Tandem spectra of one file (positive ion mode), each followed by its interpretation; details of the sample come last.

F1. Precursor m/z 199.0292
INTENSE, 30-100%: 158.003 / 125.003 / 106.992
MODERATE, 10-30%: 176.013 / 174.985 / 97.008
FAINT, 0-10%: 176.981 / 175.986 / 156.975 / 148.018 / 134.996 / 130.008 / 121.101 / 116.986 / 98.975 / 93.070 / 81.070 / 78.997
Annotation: Unknown. Elutes at 4.9 min.

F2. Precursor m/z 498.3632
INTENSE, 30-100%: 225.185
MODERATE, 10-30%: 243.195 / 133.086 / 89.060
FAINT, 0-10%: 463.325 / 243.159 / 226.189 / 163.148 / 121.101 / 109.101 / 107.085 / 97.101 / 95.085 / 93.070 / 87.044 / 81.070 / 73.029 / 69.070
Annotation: Likely formula C24H48O9 ([M+NH4]+, ion C24H52NO9+). Class: Fatty Acyls. Elutes at 4.9 min.
Peak formulas, by exact mass: 81.070: C6H9+; 87.044: C4H7O2+; 89.060: C4H9O2+; 93.070: C7H9+; 95.085: C7H11+; 107.085: C8H11+; 121.101: C9H13+; 163.148: C12H19+; 225.185: C14H25O2+; 243.159: C13H23O4+; 243.195: C14H27O3+

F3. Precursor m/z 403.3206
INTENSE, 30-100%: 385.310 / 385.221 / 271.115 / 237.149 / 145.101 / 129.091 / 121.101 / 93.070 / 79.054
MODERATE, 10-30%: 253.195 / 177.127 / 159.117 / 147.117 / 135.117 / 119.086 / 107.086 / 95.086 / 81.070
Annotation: The ion is C26H43O3+. Elutes at 4.8 min.
Peak formulas, by exact mass: 79.054: C6H7+; 81.070: C6H9+; 93.070: C7H9+; 95.086: C7H11+; 107.086: C8H11+; 119.086: C9H11+; 121.101: C9H13+; 129.091: C7H13O2+; 135.117: C10H15+; 145.101: C11H13+; 147.117: C11H15+; 159.117: C12H15+; 177.127: C12H17O+; 237.149: C14H21O3+ loss of C12H22; 385.310: C26H41O2+ loss of H2O

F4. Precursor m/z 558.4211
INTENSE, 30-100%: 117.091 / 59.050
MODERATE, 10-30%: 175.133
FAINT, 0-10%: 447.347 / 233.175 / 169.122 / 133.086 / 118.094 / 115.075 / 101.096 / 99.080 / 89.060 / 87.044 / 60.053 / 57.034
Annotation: C27H56O10, seen as [M+NH4]+; assigned to PPG (9), CC(O)COC(C)COC(C)COC(C)COC(C)COC(C)COC(C)COC(C)COC(C)CO. Class: Organooxygen compounds. Elutes at 4.9 min.
Possible structures for C27H56O10 [M+NH4]+ (probability): PPG (9), CC(O)COC(C)COC(C)COC(C)COC(C)COC(C)COC(C)COC(C)COC(C)CO 97%; something else 3%
Peak formulas, by exact mass: 57.034: C3H5O+; 59.050: C3H7O+; 115.075: C6H11O2+; 117.091: C6H13O2+; 175.133: C9H19O3+; 233.175: C12H25O4+

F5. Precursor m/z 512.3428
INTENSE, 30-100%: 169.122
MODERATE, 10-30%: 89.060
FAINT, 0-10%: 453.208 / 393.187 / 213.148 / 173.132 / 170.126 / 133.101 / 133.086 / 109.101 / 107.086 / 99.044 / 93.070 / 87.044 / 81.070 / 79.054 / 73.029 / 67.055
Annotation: Likely formula C24H46O10 ([M+NH4]+, ion C24H50NO10+). Elutes at 4.9 min.
Peak formulas, by exact mass: 79.054: C6H7+; 81.070: C6H9+; 89.060: C4H9O2+; 99.044: C5H7O2+; 169.122: C10H17O2+; 213.148: C12H21O3+

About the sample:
Species: Homo sapiens
Acquired on: Q Exactive
Study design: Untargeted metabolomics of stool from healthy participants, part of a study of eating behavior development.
Extract: ethanol-water (9:1)
Material: stool
Method: C18 RP-UHPLC, Q Exactive, positive mode
Clinical group: healthy
Study: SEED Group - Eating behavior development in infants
